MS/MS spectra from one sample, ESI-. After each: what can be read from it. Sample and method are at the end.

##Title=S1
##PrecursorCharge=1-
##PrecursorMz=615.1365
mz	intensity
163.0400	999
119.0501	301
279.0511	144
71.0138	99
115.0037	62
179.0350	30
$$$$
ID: Composition C29H27O15-; not identified further. Collision energy 27.5.
Peak assignments: 71.0138 = C3H3O2- | 115.0037 = C4H3O4- | 119.0501 = C8H7O- | 163.0400 = C9H7O3- | 279.0511 = C13H11O7-

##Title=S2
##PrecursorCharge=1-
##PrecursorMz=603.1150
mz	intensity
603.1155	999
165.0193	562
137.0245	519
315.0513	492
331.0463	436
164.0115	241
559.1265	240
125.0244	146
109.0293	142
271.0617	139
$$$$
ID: C31H23O13-; most likely C31H24O13 as [M-H]-. No structure assigned. Collision energy 27.5.
Peak assignments: 109.0293 = C6H5O2- | 125.0244 = C6H5O3- | 137.0245 = C7H5O3- | 165.0193 = C8H5O4- | 271.0617 = C15H11O5- | 315.0513 = C16H11O7- | 331.0463 = C16H11O8- | 559.1265 = C30H23O11- | 603.1155 = C31H23O13- (precursor)

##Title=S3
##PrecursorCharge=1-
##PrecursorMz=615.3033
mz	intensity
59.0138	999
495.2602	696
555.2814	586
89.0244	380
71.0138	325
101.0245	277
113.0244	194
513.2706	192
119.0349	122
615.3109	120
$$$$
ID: Composition C30H47O13-; not identified further. Collision energy 27.5.
Peak assignments: 59.0138 = C2H3O2- | 71.0138 = C3H3O2- | 89.0244 = C3H5O3- | 101.0245 = C4H5O3- | 113.0244 = C5H5O3- | 119.0349 = C4H7O4- | 495.2602 = C26H39O9- | 513.2706 = C26H41O10- | 555.2814 = C28H43O11-

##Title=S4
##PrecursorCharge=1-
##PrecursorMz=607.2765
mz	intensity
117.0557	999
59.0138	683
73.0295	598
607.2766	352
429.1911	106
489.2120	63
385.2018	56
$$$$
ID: Composition C31H43O12-; not identified further. Collision energy 27.5.
Peak assignments: 59.0138 = C2H3O2- | 73.0295 = C3H5O2- | 117.0557 = C5H9O3- | 385.2018 = C23H29O5- | 429.1911 = C24H29O7- | 489.2120 = C26H33O9- | 607.2766 = C31H43O12- (precursor)

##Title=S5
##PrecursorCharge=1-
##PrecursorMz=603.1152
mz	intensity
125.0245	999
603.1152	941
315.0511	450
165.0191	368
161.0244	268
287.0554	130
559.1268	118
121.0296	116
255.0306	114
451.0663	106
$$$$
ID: C31H23O13-; most likely C31H24O13 as [M-H]-. No structure assigned. Collision energy 27.5.
Peak assignments: 121.0296 = C7H5O2- | 125.0245 = C6H5O3- | 161.0244 = C9H5O3- | 165.0191 = C8H5O4- | 287.0554 = C15H11O6- | 315.0511 = C16H11O7- | 451.0663 = C23H15O10- | 603.1152 = C31H23O13- (precursor)

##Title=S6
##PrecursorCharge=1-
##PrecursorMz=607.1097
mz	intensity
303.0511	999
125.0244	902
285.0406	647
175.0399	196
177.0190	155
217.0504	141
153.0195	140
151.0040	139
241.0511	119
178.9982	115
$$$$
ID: Composition C30H23O14-; not identified further. Collision energy 27.5.
Peak assignments: 125.0244 = C6H5O3- | 153.0195 = C7H5O4- | 175.0399 = C10H7O3- | 177.0190 = C9H5O4- | 217.0504 = C12H9O4- | 241.0511 = C14H9O4- | 285.0406 = C15H9O6- | 303.0511 = C15H11O7-

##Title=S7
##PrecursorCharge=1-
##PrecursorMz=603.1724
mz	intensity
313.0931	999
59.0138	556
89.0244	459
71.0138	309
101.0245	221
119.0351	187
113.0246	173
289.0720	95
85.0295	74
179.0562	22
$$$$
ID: Best ion formula, uncertain: C29H31O14-. Collision energy 27.5.
Peak assignments: 59.0138 = C2H3O2- | 71.0138 = C3H3O2- | 85.0295 = C4H5O2- | 89.0244 = C3H5O3- | 101.0245 = C4H5O3- | 113.0246 = C5H5O3- | 119.0351 = C4H7O4- | 289.0720 = C15H13O6- | 313.0931 = C14H17O8-

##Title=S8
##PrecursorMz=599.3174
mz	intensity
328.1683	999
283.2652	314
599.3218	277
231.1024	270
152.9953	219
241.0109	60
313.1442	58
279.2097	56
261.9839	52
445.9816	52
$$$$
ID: No annotation. Collision energy 27.5.

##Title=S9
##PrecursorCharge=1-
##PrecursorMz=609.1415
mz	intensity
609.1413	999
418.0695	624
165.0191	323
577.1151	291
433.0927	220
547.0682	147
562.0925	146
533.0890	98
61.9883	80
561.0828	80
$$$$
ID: Composition C34H25O11-; not identified further. Collision energy 27.5.
Peak assignments: 165.0191 = C8H5O4- | 418.0695 = C23H14O8-• | 433.0927 = C24H17O8- | 533.0890 = C31H17O9- | 561.0828 = C32H17O10- | 562.0925 = C32H18O10-• | 577.1151 = C33H21O10- | 609.1413 = C34H25O11- (precursor)

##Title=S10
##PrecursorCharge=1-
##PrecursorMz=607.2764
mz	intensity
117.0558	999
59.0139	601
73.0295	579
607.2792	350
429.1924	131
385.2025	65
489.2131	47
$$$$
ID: C31H43O12-; most likely C31H44O12 as [M-H]-. No structure assigned. Collision energy 27.5.
Peak assignments: 59.0139 = C2H3O2- | 73.0295 = C3H5O2- | 117.0558 = C5H9O3- | 385.2025 = C23H29O5- | 429.1924 = C24H29O7- | 489.2131 = C26H33O9- | 607.2792 = C31H43O12- (precursor)

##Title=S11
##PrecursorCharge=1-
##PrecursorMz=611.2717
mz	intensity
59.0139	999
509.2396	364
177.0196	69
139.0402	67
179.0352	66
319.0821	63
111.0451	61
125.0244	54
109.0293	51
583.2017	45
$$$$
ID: Best ion formula, uncertain: C30H43O13-. Collision energy 27.5.
Peak assignments: 59.0139 = C2H3O2- | 109.0293 = C6H5O2- | 111.0451 = C6H7O2- | 125.0244 = C6H5O3- | 139.0402 = C7H7O3- | 177.0196 = C9H5O4- | 179.0352 = C9H7O4- | 319.0821 = C16H15O7- | 509.2396 = C26H37O10-

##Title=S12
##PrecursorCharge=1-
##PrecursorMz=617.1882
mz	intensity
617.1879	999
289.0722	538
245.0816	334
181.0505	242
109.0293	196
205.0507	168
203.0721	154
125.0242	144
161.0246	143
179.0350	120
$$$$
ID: Best ion formula, uncertain: C30H33O14-. Collision energy 27.5.
Peak assignments: 109.0293 = C6H5O2- | 125.0242 = C6H5O3- | 161.0246 = C9H5O3- | 179.0350 = C9H7O4- | 181.0505 = C9H9O4- | 203.0721 = C12H11O3- | 205.0507 = C11H9O4- | 245.0816 = C14H13O4- | 289.0722 = C15H13O6- | 617.1879 = C30H33O14- (precursor)

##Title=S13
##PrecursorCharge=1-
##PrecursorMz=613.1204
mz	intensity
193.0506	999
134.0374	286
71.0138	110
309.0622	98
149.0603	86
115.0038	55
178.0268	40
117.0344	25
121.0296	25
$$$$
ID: Best ion formula, uncertain: C29H25O15-. Collision energy 27.5.
Peak assignments: 71.0138 = C3H3O2- | 115.0038 = C4H3O4- | 134.0374 = C8H6O2-• | 149.0603 = C9H9O2- | 193.0506 = C10H9O4- | 309.0622 = C14H13O8-

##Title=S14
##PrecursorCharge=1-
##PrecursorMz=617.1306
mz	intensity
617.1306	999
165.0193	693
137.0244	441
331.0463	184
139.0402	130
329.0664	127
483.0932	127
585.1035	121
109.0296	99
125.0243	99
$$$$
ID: C32H25O13-; most likely C32H26O13 as [M-H]-. No structure assigned. Collision energy 27.5.
Peak assignments: 109.0296 = C6H5O2- | 125.0243 = C6H5O3- | 137.0244 = C7H5O3- | 139.0402 = C7H7O3- | 165.0193 = C8H5O4- | 329.0664 = C17H13O7- | 331.0463 = C16H11O8- | 483.0932 = C24H19O11- | 585.1035 = C31H21O12- | 617.1306 = C32H25O13- (precursor)

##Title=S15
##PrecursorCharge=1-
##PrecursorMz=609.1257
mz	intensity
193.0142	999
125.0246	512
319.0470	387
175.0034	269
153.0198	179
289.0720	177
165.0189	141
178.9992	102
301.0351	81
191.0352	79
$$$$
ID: C30H25O14-; most likely C30H26O14 as [M-H]-. No structure assigned. Collision energy 27.5.
Candidates for C30H26O14 [M-H]-, with the chance of each: Prodelphiniline, Oc1cc(O)c2c(c1)OC(c1ccc(O)c(O)c1)C(OC1(c3cc(O)c(O)c(O)c3)Oc3cc(O)cc(O)c3C(O)C1O)C2 (0.38) | not listed (0.62)
Peak assignments: 125.0246 = C6H5O3- | 153.0198 = C7H5O4- | 165.0189 = C8H5O4- | 191.0352 = C10H7O4- | 193.0142 = C9H5O5- | 289.0720 = C15H13O6- | 301.0351 = C15H9O7- | 319.0470 = C15H11O8-

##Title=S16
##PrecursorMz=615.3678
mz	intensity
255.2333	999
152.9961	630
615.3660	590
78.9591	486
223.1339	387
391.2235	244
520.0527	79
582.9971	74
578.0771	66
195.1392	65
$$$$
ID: No confident match or formula. Collision energy 27.5.

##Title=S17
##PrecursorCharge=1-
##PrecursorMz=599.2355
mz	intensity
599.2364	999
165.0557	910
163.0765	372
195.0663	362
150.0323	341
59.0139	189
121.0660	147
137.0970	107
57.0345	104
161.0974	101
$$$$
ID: Best ion formula, uncertain: C28H39O14-. Collision energy 27.5.
Candidates for C27H38O12 [M+HCOO]-, with the chance of each: Ssioriside, COc1cc(CC(CO)C(COC2OCC(O)C(O)C2O)Cc2cc(OC)c(O)c(OC)c2)cc(OC)c1O (0.20) | not listed (0.80)
Peak assignments: 57.0345 = C3H5O- | 59.0139 = C2H3O2- | 121.0660 = C8H9O- | 137.0970 = C9H13O- | 150.0323 = C8H6O3-• | 161.0974 = C11H13O- | 163.0765 = C10H11O2- | 165.0557 = C9H9O3- | 195.0663 = C10H11O4- | 599.2364 = C28H39O14- (precursor)

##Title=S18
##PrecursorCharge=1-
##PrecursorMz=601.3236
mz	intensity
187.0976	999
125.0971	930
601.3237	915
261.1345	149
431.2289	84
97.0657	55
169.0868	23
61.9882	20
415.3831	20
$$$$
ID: Composition C30H49O12-; not identified further. Collision energy 27.5.
Peak assignments: 97.0657 = C6H9O- | 125.0971 = C8H13O- | 187.0976 = C9H15O4- | 261.1345 = C12H21O6- | 431.2289 = C21H35O9- | 601.3237 = C30H49O12- (precursor)

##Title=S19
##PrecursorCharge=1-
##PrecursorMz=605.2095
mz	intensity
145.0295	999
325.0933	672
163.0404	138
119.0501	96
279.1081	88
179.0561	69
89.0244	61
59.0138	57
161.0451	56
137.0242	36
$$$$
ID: Best ion formula, uncertain: C26H37O16-. Collision energy 27.5.
Peak assignments: 59.0138 = C2H3O2- | 89.0244 = C3H5O3- | 119.0501 = C8H7O- | 145.0295 = C9H5O2- | 161.0451 = C6H9O5- | 163.0404 = C9H7O3- | 179.0561 = C6H11O6- | 279.1081 = C11H19O8- | 325.0933 = C15H17O8-

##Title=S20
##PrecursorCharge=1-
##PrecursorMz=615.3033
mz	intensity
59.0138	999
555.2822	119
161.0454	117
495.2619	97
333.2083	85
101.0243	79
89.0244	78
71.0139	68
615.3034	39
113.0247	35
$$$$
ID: Composition C30H47O13-; not identified further. Collision energy 27.5.
Peak assignments: 59.0138 = C2H3O2- | 71.0139 = C3H3O2- | 89.0244 = C3H5O3- | 101.0243 = C4H5O3- | 161.0454 = C6H9O5- | 333.2083 = C20H29O4- | 555.2822 = C28H43O11- | 615.3034 = C30H47O13- (precursor)

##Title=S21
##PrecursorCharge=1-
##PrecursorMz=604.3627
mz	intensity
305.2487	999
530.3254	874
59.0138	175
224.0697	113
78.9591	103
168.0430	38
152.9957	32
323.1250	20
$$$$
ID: Lipid LPC 20:3 (C28H52NO7P, [M+CH3COO]-); chains and positions are not fixed. Collision energy 27.5.
Peak assignments: 59.0138 = C2H3O2- | 78.9591 = O3P- | 224.0697 = C7H15NO5P- | 305.2487 = C20H33O2- | 530.3254 = C27H49NO7P-

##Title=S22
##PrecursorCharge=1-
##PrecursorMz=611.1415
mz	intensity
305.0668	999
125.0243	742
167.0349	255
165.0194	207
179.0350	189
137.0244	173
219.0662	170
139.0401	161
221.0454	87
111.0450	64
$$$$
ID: Composition C30H27O14-; not identified further. Collision energy 27.5.
Peak assignments: 111.0450 = C6H7O2- | 125.0243 = C6H5O3- | 137.0244 = C7H5O3- | 139.0401 = C7H7O3- | 165.0194 = C8H5O4- | 167.0349 = C8H7O4- | 179.0350 = C9H7O4- | 219.0662 = C12H11O4- | 221.0454 = C11H9O5- | 305.0668 = C15H13O7-

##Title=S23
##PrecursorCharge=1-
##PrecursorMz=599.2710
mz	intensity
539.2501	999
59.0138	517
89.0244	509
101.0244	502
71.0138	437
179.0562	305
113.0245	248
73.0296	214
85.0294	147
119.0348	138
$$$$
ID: Composition C29H43O13-; not identified further. Collision energy 27.5.
Peak assignments: 59.0138 = C2H3O2- | 71.0138 = C3H3O2- | 73.0296 = C3H5O2- | 85.0294 = C4H5O2- | 89.0244 = C3H5O3- | 101.0244 = C4H5O3- | 113.0245 = C5H5O3- | 119.0348 = C4H7O4- | 179.0562 = C6H11O6- | 539.2501 = C27H39O11-

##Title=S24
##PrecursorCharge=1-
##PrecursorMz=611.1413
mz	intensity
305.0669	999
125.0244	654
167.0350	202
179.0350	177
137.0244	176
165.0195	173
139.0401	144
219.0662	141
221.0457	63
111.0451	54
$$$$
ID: Composition C30H27O14-; not identified further. Collision energy 27.5.
Peak assignments: 111.0451 = C6H7O2- | 125.0244 = C6H5O3- | 137.0244 = C7H5O3- | 139.0401 = C7H7O3- | 165.0195 = C8H5O4- | 167.0350 = C8H7O4- | 179.0350 = C9H7O4- | 219.0662 = C12H11O4- | 221.0457 = C11H9O5- | 305.0669 = C15H13O7-

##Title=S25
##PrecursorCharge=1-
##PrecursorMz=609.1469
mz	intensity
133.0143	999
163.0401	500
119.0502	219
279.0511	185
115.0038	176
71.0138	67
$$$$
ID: Best ion formula, uncertain: C27H29O16-. Collision energy 27.5.
Peak assignments: 71.0138 = C3H3O2- | 115.0038 = C4H3O4- | 119.0502 = C8H7O- | 133.0143 = C4H5O5- | 163.0401 = C9H7O3- | 279.0511 = C13H11O7-

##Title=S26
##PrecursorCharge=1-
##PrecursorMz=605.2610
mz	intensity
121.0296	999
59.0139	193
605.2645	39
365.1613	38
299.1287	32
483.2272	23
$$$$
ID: C31H41O12-; most likely C30H40O10 as [M+HCOO]-. No structure assigned. Collision energy 27.5.
Candidates, with the chance of each: COC1CC2(O)C(OC(=O)c3ccccc3)C3C4(OC(C)=O)COC4CC(O)C3(C)C(O)C(O)C(=C1C)C2(C)C as [M+HCOO]- (0.10) | CC(=O)OC1CC2(C(C)(C)O)C(=C1C)C(O)C(O)C1(C)C(O)CC(OC(C)=O)C(O)(COC(=O)c3ccccc3)C1C2O as [M-H]- (0.04) | COC1C(=O)C2(C)CCC(O)C(CO)(OC(C)=O)C2C(OC(=O)c2ccccc2)C2(O)CC(O)C(C)=C1C2(C)C as [M+HCOO]- (0.03) | not listed (0.83)
Peak assignments: 59.0139 = C2H3O2- | 121.0296 = C7H5O2- | 605.2645 = C31H41O12- (precursor)

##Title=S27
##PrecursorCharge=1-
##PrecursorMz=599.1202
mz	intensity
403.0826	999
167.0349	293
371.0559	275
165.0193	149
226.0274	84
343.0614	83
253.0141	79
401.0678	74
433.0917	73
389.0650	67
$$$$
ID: C32H23O12-; most likely C32H24O12 as [M-H]-. No structure assigned. Collision energy 27.5.
Peak assignments: 165.0193 = C8H5O4- | 167.0349 = C8H7O4- | 343.0614 = C21H11O5- | 401.0678 = C23H13O7- | 403.0826 = C23H15O7-

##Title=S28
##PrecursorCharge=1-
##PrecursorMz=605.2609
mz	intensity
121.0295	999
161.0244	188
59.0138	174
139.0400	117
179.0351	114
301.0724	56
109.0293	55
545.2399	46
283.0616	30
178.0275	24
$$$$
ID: Composition C31H41O12-; not identified further. Collision energy 27.5.
Candidates, with the chance of each: COC1CC2(O)C(OC(=O)c3ccccc3)C3C4(OC(C)=O)COC4CC(O)C3(C)C(O)C(O)C(=C1C)C2(C)C as [M+HCOO]- (0.10) | CC(=O)OC1CC2(C(C)(C)O)C(=C1C)C(O)C(O)C1(C)C(O)CC(OC(C)=O)C(O)(COC(=O)c3ccccc3)C1C2O as [M-H]- (0.04) | COC1C(=O)C2(C)CCC(O)C(CO)(OC(C)=O)C2C(OC(=O)c2ccccc2)C2(O)CC(O)C(C)=C1C2(C)C as [M+HCOO]- (0.03) | not listed (0.83)
Peak assignments: 59.0138 = C2H3O2- | 109.0293 = C6H5O2- | 121.0295 = C7H5O2- | 139.0400 = C7H7O3- | 161.0244 = C9H5O3- | 179.0351 = C9H7O4- | 301.0724 = C16H13O6- | 545.2399 = C29H37O10-

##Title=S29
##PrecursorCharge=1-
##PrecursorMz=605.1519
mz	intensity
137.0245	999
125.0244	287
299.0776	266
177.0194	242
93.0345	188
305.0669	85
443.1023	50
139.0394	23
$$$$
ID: C28H29O15-; most likely C28H30O15 as [M-H]-. No structure assigned. Collision energy 27.5.
Peak assignments: 93.0345 = C6H5O- | 125.0244 = C6H5O3- | 137.0245 = C7H5O3- | 177.0194 = C9H5O4- | 299.0776 = C13H15O8- | 305.0669 = C15H13O7-

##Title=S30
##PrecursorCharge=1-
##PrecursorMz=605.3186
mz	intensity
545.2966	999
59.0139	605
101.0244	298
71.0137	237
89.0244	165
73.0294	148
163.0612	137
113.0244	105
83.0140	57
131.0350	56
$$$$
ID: Composition C29H49O13-; not identified further. Collision energy 27.5.
Peak assignments: 59.0139 = C2H3O2- | 71.0137 = C3H3O2- | 73.0294 = C3H5O2- | 83.0140 = C4H3O2- | 89.0244 = C3H5O3- | 101.0244 = C4H5O3- | 113.0244 = C5H5O3- | 131.0350 = C5H7O4- | 163.0612 = C6H11O5- | 545.2966 = C27H45O11-

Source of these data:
Study organism: Taxus wallichiana var. chinensis
MS platform: Q Exactive
Data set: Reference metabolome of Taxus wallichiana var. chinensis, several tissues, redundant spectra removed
